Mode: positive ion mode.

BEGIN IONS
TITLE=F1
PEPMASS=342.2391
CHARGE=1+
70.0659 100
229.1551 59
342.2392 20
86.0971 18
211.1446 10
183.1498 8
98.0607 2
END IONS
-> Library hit: diprotin A; C17H31N3O4; [M+H]+; CCC(C)C(N)C(=O)N1CCCC1C(=O)NC(C(=O)O)C(C)CC. Regioisomers cannot be ruled out by MS2. Eluted at 2.3 min.
Peak assignments: 70.0659 = C4H8N+ | 86.0971 = C5H12N+ | 98.0607 = C5H8NO+ | 183.1498 = C10H19N2O+ | 211.1446 = C11H19N2O2+ | 229.1551 = C11H21N2O3+ | 342.2392 = precursor

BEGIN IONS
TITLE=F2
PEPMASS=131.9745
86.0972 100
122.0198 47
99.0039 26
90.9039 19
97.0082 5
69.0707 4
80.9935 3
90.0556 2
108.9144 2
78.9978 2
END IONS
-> Unknown. Eluted at 1.5 min.

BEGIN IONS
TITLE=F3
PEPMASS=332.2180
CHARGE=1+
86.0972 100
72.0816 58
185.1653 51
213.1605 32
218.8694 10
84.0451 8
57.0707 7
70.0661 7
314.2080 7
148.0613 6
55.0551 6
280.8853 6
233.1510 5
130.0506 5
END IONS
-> Ion C15H30N3O5+, likely [M+H]+ of C15H29N3O5; structure open. Estimated probability 0.95. Eluted at 1.0 min.
Peak assignments: 55.0551 = C4H7+ | 57.0707 = C4H9+ | 70.0661 = C4H8N+ | 72.0816 = C4H10N+ | 84.0451 = C4H6NO+ | 86.0972 = C5H12N+ | 130.0506 = C5H8NO3+ | 148.0613 = C5H10NO4+ | 185.1653 = C10H21N2O+ | 213.1605 = C11H21N2O2+ | 233.1510 = C10H21N2O4+ (loss of C5H9NO) | 314.2080 = C15H28N3O4+ (loss of H2O)
Ranked candidates for C15H29N3O5 [M+H]+: Leu-Val-Thr, CC(C)CC(N)C(=O)NC(C(=O)NC(C(=O)O)C(C)O)C(C)C, p=8% | Ile-Val-Thr, CCC(C)C(N)C(=O)NC(C(=O)NC(C(=O)O)C(C)O)C(C)C, p=3% | none of these, p=89%

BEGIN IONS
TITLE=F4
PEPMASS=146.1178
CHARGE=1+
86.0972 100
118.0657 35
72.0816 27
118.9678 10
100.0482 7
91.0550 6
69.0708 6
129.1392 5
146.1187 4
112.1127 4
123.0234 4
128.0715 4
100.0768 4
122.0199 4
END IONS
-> The ion is C7H16NO2+. Likely class: Carboxylic acids and derivatives. Estimated probability 1.00. Eluted at 1.1 min.
Peak assignments: 69.0708 = C5H9+ (loss of C2H7NO2) | 72.0816 = C4H10N+ (loss of C3H6O2) | 86.0972 = C5H12N+ (loss of C2H4O2) | 146.1187 = precursor

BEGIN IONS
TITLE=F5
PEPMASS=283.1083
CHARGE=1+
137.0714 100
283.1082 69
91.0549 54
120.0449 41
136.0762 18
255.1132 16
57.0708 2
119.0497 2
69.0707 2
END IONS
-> Ion formula probably C16H15N2O3+. Estimated probability 0.73. Eluted at 2.4 min.
Peak assignments: 91.0549 = C7H7+ | 120.0449 = C7H6NO+ | 136.0762 = C8H10NO+ | 137.0714 = C7H9N2O+ | 255.1132 = C15H15N2O2+ (loss of CO) | 283.1082 = precursor

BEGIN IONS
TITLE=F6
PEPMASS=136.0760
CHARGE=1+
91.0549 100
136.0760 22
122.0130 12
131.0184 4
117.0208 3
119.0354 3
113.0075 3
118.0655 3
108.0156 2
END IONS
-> The ion is C8H10NO+. Likely class: Benzene and substituted derivatives. Estimated probability 1.00. Eluted at 2.0 min.
Peak assignments: 91.0549 = C7H7+ (loss of CH3NO) | 136.0760 = precursor

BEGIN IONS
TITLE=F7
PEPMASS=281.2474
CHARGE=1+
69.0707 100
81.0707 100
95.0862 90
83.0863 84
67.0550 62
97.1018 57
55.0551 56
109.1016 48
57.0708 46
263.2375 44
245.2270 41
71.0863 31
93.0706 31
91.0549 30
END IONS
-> The ion is C18H33O2+. Likely class: Fatty Acyls. Estimated probability 1.00. Eluted at 0.2 min.
Peak assignments: 55.0551 = C4H7+ | 57.0708 = C4H9+ | 67.0550 = C5H7+ | 69.0707 = C5H9+ | 71.0863 = C5H11+ | 81.0707 = C6H9+ | 83.0863 = C6H11+ | 91.0549 = C7H7+ | 93.0706 = C7H9+ | 95.0862 = C7H11+ | 97.1018 = C7H13+ | 109.1016 = C8H13+ | 245.2270 = C18H29+ (loss of 2 H2O) | 263.2375 = C18H31O+ (loss of H2O)

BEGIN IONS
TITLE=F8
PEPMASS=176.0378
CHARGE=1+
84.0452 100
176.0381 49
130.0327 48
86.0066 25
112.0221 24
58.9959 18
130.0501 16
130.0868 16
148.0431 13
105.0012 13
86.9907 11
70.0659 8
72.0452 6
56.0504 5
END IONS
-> The ion is C6H10NO3S+. Likely class: Carboxylic acids and derivatives. Estimated probability 0.99. Eluted at 0.5 min.
Peak assignments: 56.0504 = C3H6N+ | 58.9959 = C2H3S+ | 70.0659 = C4H8N+ | 72.0452 = C3H6NO+ | 84.0452 = C4H6NO+ (loss of C2H4O2S) | 86.0066 = C3H4NS+ (loss of C3H6O3) | 86.9907 = C3H3OS+ (loss of C3H7NO2) | 105.0012 = C3H5O2S+ (loss of C3H5NO) | 112.0221 = C5H6NS+ (loss of CH2O2 + H2O) | 130.0327 = C5H8NOS+ (loss of CH2O2) | 130.0501 = C5H8NO3+ (loss of CH2S) | 148.0431 = C5H10NO2S+ (loss of CO) | 176.0381 = precursor

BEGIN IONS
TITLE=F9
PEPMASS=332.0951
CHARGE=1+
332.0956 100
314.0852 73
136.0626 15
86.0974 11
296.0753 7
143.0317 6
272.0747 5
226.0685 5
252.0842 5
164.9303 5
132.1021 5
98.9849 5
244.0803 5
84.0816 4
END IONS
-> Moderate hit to N-acetylneuraminate, O1C(C(O)C(O)CO)C(N=C(C)O)C(O)CC1(O)C(=O)O; C11H19NO9 as [M+Na]+. The formula is firmer than the structure. Eluted at 0.4 min.
Peak assignments: 143.0317 = C4H8NaO4+ | 244.0803 = C8H15NNaO6+ (loss of C3H4O3) | 272.0747 = C9H15NNaO7+ (loss of C2H4O2) | 314.0852 = C11H17NNaO8+ (loss of H2O) | 332.0956 = precursor

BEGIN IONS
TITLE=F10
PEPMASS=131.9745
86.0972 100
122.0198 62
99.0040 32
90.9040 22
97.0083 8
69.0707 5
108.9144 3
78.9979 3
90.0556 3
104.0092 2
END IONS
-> Unassigned. Eluted at 1.7 min.

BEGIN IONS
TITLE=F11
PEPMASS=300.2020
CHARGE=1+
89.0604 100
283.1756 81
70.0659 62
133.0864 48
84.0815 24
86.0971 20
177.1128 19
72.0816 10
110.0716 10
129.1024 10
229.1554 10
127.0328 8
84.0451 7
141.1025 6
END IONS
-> The ion is C12H30NO7+. Likely class: Organooxygen compounds. Estimated probability 1.00. Eluted at 2.0 min.
Peak assignments: 89.0604 = C4H9O2+ | 133.0864 = C6H13O3+ | 283.1756 = C12H27O7+ (loss of NH3)

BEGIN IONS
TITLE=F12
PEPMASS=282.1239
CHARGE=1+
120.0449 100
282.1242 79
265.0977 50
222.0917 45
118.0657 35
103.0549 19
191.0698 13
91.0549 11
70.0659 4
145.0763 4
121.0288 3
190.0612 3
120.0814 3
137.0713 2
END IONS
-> Ion formula probably C16H16N3O2+. Estimated probability 0.59. Eluted at 2.3 min.
Peak assignments: 91.0549 = C7H7+ | 103.0549 = C8H7+ | 118.0657 = C8H8N+ | 120.0449 = C7H6NO+ | 191.0698 = C9H9N3O2+• | 222.0917 = C15H12NO+ (loss of CH4N2O) | 265.0977 = C16H13N2O2+ (loss of NH3) | 282.1242 = precursor

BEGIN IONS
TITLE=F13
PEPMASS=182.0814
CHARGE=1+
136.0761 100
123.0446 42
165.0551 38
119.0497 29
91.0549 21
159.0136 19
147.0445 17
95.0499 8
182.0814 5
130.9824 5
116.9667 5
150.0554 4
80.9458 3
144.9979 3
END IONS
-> The ion is C9H12NO3+. Likely class: Carboxylic acids and derivatives. Estimated probability 1.00. Eluted at 0.5 min.
Peak assignments: 91.0549 = C7H7+ (loss of C2H5NO3) | 95.0499 = C6H7O+ (loss of C3H5NO2) | 119.0497 = C8H7O+ (loss of CH5NO2) | 123.0446 = C7H7O2+ (loss of C2H5NO) | 136.0761 = C8H10NO+ (loss of CH2O2) | 147.0445 = C9H7O2+ (loss of H2O + NH3) | 165.0551 = C9H9O3+ (loss of NH3) | 182.0814 = precursor

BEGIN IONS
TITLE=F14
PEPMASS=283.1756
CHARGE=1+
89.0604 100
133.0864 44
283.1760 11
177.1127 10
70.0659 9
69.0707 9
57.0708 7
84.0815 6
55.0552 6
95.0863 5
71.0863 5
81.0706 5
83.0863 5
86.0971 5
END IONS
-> Tentative: Hexaethylene glycol (C12H26O7, [M+H]+), OCCOCCOCCOCCOCCOCCO, or a close isomer. Class: Organic oxygen compounds > Organooxygen compounds. Co-elutes with F11, which gives this ion as a fragment: possibly formed in the source. Eluted at 2.1 min.
Peak assignments: 89.0604 = C4H9O2+ | 133.0864 = C6H13O3+ | 177.1127 = C8H17O4+ | 283.1760 = precursor

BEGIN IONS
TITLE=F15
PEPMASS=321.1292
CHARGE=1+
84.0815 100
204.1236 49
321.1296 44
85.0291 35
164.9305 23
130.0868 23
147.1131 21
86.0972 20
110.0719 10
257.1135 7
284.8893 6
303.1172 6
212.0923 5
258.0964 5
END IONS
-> Ion C12H21N2O8+, likely [M+H]+ of C12H20N2O8; structure open. Likely class: Carboxylic acids and derivatives. Estimated probability 1.00. Eluted at 0.5 min.
Peak assignments: 84.0815 = C5H10N+ | 85.0291 = C4H5O2+ | 86.0972 = C5H12N+ | 130.0868 = C6H12NO2+ | 147.1131 = C6H15N2O2+ | 204.1236 = C9H18NO4+ | 212.0923 = C10H14NO4+ | 321.1296 = precursor
Ranked candidates for C12H20N2O8 [M+H]+: NC(CCCCNC(=O)C(O)(CC(=O)O)CC(=O)O)C(=O)O, p=18% | NCCCCC(NC(=O)C(O)(CC(=O)O)CC(=O)O)C(=O)O (in silico), p=4% | NCCCCC(N)C(=O)OC(=O)CC(O)(CC(=O)O)C(=O)O, p=4% | none of these, p=74%

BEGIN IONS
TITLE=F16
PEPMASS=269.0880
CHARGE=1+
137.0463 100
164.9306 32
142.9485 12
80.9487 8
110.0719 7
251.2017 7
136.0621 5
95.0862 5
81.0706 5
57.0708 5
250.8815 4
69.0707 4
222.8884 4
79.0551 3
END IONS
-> Ion C10H13N4O5+, likely [M+H]+ of C10H12N4O5; structure open. Estimated probability 0.97. Eluted at 0.4 min.
Peak assignments: 57.0708 = C4H9+ | 69.0707 = C5H9+ | 81.0706 = C6H9+ | 95.0862 = C7H11+ | 110.0719 = C5H8N3+ | 136.0621 = C4H10NO4+ | 137.0463 = C5H5N4O+
Ranked candidates for C10H12N4O5 [M+H]+: Inosine, O=c1nc[nH]c2c1ncn2C1OC(CO)C(O)C1O, p=26% | Allopurinol riboside, OCC1OC(n2ncc3c(O)ncnc32)C(O)C1O, p=16% | none of these, p=58%

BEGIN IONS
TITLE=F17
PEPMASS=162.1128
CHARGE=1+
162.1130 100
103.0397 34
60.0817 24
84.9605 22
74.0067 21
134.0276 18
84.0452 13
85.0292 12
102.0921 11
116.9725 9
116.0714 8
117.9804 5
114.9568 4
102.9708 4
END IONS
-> The ion is C7H16NO3+. Likely class: Organonitrogen compounds. Estimated probability 1.00. Eluted at 0.6 min.
Peak assignments: 60.0817 = C3H10N+ | 84.0452 = C4H6NO+ (loss of C3H10O2) | 85.0292 = C4H5O2+ (loss of C3H11NO) | 102.0921 = C5H12NO+ (loss of C2H4O2) | 103.0397 = C4H7O3+ (loss of C3H9N) | 116.0714 = C5H10NO2+ (loss of C2H6O) | 162.1130 = precursor

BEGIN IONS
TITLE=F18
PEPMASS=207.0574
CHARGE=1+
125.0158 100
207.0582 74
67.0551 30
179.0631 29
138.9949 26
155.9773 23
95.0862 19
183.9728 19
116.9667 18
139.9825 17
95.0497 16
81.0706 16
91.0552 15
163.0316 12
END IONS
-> The ion is C12H12ClO+. This ion alone may not settle the call. Estimated probability 0.91. Eluted at 1.8 min.
Peak assignments: 67.0551 = C5H7+ | 81.0706 = C6H9+ | 91.0552 = C7H7+ | 95.0497 = C6H7O+ | 125.0158 = C7H6Cl+ (loss of C5H6O) | 138.9949 = C7H4ClO+ (loss of C5H8) | 163.0316 = C10H8Cl+ (loss of C2H4O) | 179.0631 = C11H12Cl+ (loss of CO) | 207.0582 = precursor

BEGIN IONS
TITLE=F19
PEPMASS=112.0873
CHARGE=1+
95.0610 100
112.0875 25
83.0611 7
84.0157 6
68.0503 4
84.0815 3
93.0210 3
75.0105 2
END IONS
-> C5H9N3, seen as [M+H]+; assigned to Histamine, NCCc1c[nH]cn1. Likely class: Organonitrogen compounds. Estimated probability 0.96. Eluted at 0.3 min.
Peak assignments: 83.0611 = C4H7N2+ (loss of CH3N) | 95.0610 = C5H7N2+ (loss of NH3) | 112.0875 = precursor
Ranked candidates for C5H9N3 [M+H]+: Histamine, NCCc1c[nH]cn1, p=96% | none of these, p=4%

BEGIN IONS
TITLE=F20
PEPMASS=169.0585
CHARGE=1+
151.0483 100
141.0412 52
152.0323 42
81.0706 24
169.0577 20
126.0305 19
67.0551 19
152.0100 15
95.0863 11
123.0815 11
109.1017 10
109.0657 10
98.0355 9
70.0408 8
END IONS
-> Ion C5H10N2NaO3+, likely [M+Na]+ of C5H10N2O3; structure open. Likely class: Carboxylic acids and derivatives. Estimated probability 0.96. Eluted at 0.4 min.
Peak assignments: 67.0551 = C5H7+ | 151.0483 = C5H8N2NaO2+ (loss of H2O) | 152.0323 = C5H7NNaO3+ (loss of NH3) | 169.0577 = precursor
Ranked candidates for C5H10N2O3 [M+Na]+: Glutamine, NC(=O)CCC(N)C(=O)O, p=43% | none of these, p=57%

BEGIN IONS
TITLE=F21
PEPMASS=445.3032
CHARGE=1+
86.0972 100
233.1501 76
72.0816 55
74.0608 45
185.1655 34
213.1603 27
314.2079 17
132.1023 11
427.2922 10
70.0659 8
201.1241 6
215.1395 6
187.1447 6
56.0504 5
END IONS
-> Ion C21H41N4O6+, likely [M+H]+ of C21H40N4O6; structure open. Estimated probability 0.99. Eluted at 2.4 min.
Peak assignments: 56.0504 = C3H6N+ | 70.0659 = C4H8N+ | 72.0816 = C4H10N+ | 74.0608 = C3H8NO+ | 86.0972 = C5H12N+ | 132.1023 = C6H14NO2+ | 185.1655 = C10H21N2O+ | 187.1447 = C9H19N2O2+ | 201.1241 = C9H17N2O3+ | 213.1603 = C11H21N2O2+ | 215.1395 = C10H19N2O3+ | 233.1501 = C10H21N2O4+ | 314.2079 = C15H28N3O4+ | 427.2922 = C21H39N4O5+ (loss of H2O)

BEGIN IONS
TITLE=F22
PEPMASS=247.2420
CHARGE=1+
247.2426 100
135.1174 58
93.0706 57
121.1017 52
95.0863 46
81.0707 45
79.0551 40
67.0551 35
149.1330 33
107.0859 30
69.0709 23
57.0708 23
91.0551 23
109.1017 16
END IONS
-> The ion is C18H31+. Possibly formed in the source. Estimated probability 1.00. Eluted at 0.2 min.
Peak assignments: 57.0708 = C4H9+ | 67.0551 = C5H7+ | 69.0709 = C5H9+ | 79.0551 = C6H7+ | 81.0707 = C6H9+ | 91.0551 = C7H7+ | 93.0706 = C7H9+ | 95.0863 = C7H11+ | 107.0859 = C8H11+ | 109.1017 = C8H13+ | 121.1017 = C9H13+ | 135.1174 = C10H15+ | 149.1330 = C11H17+ (loss of C7H14) | 247.2426 = precursor

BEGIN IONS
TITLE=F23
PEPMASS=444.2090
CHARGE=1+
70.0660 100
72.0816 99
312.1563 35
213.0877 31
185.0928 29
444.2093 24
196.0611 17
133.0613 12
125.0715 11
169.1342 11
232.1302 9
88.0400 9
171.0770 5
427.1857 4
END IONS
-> Ion C18H30N5O8+, likely [M+H]+ of C18H29N5O8; structure open. Likely class: Polypeptides. Estimated probability 0.99. Eluted at 0.5 min.
Peak assignments: 70.0660 = C4H8N+ | 72.0816 = C4H10N+ | 88.0400 = C3H6NO2+ | 125.0715 = C6H9N2O+ | 133.0613 = C4H9N2O3+ | 169.1342 = C9H17N2O+ | 171.0770 = C7H11N2O3+ | 185.0928 = C8H13N2O3+ | 196.0611 = C9H10NO4+ | 213.0877 = C9H13N2O4+ | 232.1302 = C9H18N3O4+ | 312.1563 = C14H22N3O5+ | 427.1857 = C18H27N4O8+ (loss of NH3) | 444.2093 = precursor
Ranked candidates for C18H29N5O8 [M+H]+: CC(C)C(NC(=O)C1CCCN1C(=O)C(N)CC(=O)O)C(=O)NC(CC(N)=O)C(=O)O (in silico), p=18% | none of these, p=82%

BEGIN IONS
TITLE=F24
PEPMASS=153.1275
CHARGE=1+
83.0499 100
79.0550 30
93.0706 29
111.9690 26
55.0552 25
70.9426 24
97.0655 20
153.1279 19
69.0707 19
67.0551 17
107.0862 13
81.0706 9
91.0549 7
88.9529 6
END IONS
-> The ion is C10H17O+. Estimated probability 1.00. Eluted at 0.2 min.
Peak assignments: 55.0552 = C4H7+ (loss of C6H10O) | 67.0551 = C5H7+ (loss of C5H10O) | 69.0707 = C5H9+ (loss of C5H8O) | 79.0550 = C6H7+ (loss of C4H10O) | 81.0706 = C6H9+ (loss of C4H8O) | 83.0499 = C5H7O+ (loss of C5H10) | 91.0549 = C7H7+ (loss of C3H10O) | 93.0706 = C7H9+ (loss of C3H8O) | 97.0655 = C6H9O+ (loss of C4H8) | 107.0862 = C8H11+ (loss of C2H6O) | 153.1279 = precursor

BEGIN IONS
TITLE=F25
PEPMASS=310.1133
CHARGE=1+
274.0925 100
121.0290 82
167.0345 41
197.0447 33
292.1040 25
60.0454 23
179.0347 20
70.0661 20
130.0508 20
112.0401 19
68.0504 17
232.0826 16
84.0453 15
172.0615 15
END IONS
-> [M+H]+, C11H19NO9, CC(O)=NC1C(O)CC(O)(C(=O)O)OC1C(O)C(O)CO, N-acetylneuraminate [level 2] The isomer Aceneuramic acid (CC(=O)NC(C(O)CC(=O)C(=O)O)C(O)C(O)C(O)CO) fits about as well. Compound class: Organic oxygen compounds / Organooxygen compounds. Eluted at 0.4 min.
Peak assignments: 60.0454 = C2H6NO+ | 68.0504 = C4H6N+ | 84.0453 = C4H6NO+ | 112.0401 = C5H6NO2+ | 121.0290 = C7H5O2+ | 130.0508 = C5H8NO3+ | 167.0345 = C8H7O4+ | 172.0615 = C7H10NO4+ | 179.0347 = C9H7O4+ | 197.0447 = C9H9O5+ | 232.0826 = C9H14NO6+ (loss of C2H6O3) | 274.0925 = C11H16NO7+ (loss of 2 H2O) | 292.1040 = C11H18NO8+ (loss of H2O)

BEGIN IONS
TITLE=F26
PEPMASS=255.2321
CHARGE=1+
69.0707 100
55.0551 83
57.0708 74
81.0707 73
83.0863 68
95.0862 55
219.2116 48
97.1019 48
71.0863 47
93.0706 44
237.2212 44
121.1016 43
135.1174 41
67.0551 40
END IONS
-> [M+H-H2O]+ of 16-hydroxypalmitic acid (C16H32O3); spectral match. C(=O)(O)CCCCCCCCCCCCCCCO Shorthand FA 16:0;O. Branching and double-bond position are not determined by this spectrum. Eluted at 2.0 min.
Peak assignments: 55.0551 = C4H7+ | 57.0708 = C4H9+ | 67.0551 = C5H7+ | 69.0707 = C5H9+ | 71.0863 = C5H11+ | 81.0707 = C6H9+ | 83.0863 = C6H11+ | 93.0706 = C7H9+ | 95.0862 = C7H11+ | 97.1019 = C7H13+ | 121.1016 = C9H13+ | 135.1174 = C10H15+ | 219.2116 = C16H27+ (loss of 2 H2O)

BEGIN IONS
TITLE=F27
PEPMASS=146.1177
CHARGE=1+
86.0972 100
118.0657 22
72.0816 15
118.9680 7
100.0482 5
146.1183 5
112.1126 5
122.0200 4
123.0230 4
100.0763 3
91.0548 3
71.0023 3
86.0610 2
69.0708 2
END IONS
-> The ion is C7H16NO2+. Likely class: Carboxylic acids and derivatives. Estimated probability 1.00. Eluted at 1.5 min.
Peak assignments: 72.0816 = C4H10N+ (loss of C3H6O2) | 86.0972 = C5H12N+ (loss of C2H4O2) | 146.1183 = precursor

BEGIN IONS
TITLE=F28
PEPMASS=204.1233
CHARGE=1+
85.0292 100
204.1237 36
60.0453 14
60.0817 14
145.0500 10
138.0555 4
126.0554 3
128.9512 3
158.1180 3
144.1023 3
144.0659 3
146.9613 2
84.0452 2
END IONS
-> Neutral formula C9H17NO4 ([M+H]+); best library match Acetylcarnitine, SMILES CC(=O)OC(CC(=O)[O-])C[N+](C)(C)C. In shorthand, CAR 2:0. (Lipids and lipid-like molecules > Fatty Acyls). Eluted at 0.6 min.
Peak assignments: 60.0817 = C3H10N+ protonated trimethylamine | 85.0292 = C4H5O2+ acylcarnitine marker | 144.1023 = C7H14NO2+ (loss of C2H4O2) | 145.0500 = C6H9O4+ (loss of C3H9N) | 204.1237 = precursor

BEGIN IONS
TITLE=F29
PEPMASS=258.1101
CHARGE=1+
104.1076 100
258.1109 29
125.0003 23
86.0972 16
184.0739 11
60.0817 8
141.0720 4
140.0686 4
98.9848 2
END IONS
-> Unassigned. Eluted at 0.4 min.

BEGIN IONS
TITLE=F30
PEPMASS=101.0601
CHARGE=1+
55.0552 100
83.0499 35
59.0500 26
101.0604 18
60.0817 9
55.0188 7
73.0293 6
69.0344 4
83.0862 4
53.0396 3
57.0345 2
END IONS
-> Ion C5H9O2+, likely [M+H]+ of C5H8O2; structure open. Likely class: Lactones. Estimated probability 0.98. Eluted at 0.2 min.
Peak assignments: 55.0188 = C3H3O+ (loss of C2H6O) | 55.0552 = C4H7+ (loss of CH2O2) | 59.0500 = C3H7O+ (loss of C2H2O) | 73.0293 = C3H5O2+ (loss of C2H4) | 83.0499 = C5H7O+ (loss of H2O) | 101.0604 = precursor
Ranked candidates for C5H8O2 [M+H]+: 5-valerolactone, O=C1CCCCO1, p=48% | pent-2-enoic acid, CCC=CC(=O)O, p=9% | 4-ethyloxetan-2-one, CCC1CC(=O)O1, p=5% | none of these, p=38%

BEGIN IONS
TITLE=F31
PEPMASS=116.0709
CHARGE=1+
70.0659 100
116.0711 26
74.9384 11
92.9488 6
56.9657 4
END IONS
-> The ion is C5H10NO2+. Likely class: Carboxylic acids and derivatives. Possibly formed in the source. Estimated probability 1.00. Eluted at 0.8 min.
Peak assignments: 70.0659 = C4H8N+ (loss of CH2O2) | 116.0711 = precursor

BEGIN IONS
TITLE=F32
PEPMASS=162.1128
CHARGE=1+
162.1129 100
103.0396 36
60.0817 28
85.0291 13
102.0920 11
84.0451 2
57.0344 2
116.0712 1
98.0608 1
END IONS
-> The ion is C7H16NO3+. Likely class: Organonitrogen compounds. Estimated probability 1.00. Eluted at 0.3 min.
Peak assignments: 57.0344 = C3H5O+ | 60.0817 = C3H10N+ | 84.0451 = C4H6NO+ (loss of C3H10O2) | 85.0291 = C4H5O2+ (loss of C3H11NO) | 102.0920 = C5H12NO+ (loss of C2H4O2) | 103.0396 = C4H7O3+ (loss of C3H9N) | 162.1129 = precursor

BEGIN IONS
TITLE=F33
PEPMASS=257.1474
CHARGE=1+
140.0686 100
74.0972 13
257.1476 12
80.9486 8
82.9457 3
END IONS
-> The ion is C10H22N2NaO4+. Likely class: Carboxylic acids and derivatives. Estimated probability 0.96. Eluted at 0.3 min.
Peak assignments: 74.0972 = C4H12N+ | 140.0686 = C5H11NNaO2+ | 257.1476 = precursor

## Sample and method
Organism: Mus musculus
Acquired on: Q Exactive Plus
Preparation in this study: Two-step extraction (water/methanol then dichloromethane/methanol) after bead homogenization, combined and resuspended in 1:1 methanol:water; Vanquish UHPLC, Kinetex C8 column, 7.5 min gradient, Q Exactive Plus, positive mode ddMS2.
This injection: health: influenza; latitude and longitude as deposited: 35.19 N, 97.44 W; treatment: influenza A virus infection; method: C8 reverse phase, positive polarity, ddMS2, Q Exactive Plus; extract: methanol-water then dichloromethane-methanol; material: lung tissue
Project: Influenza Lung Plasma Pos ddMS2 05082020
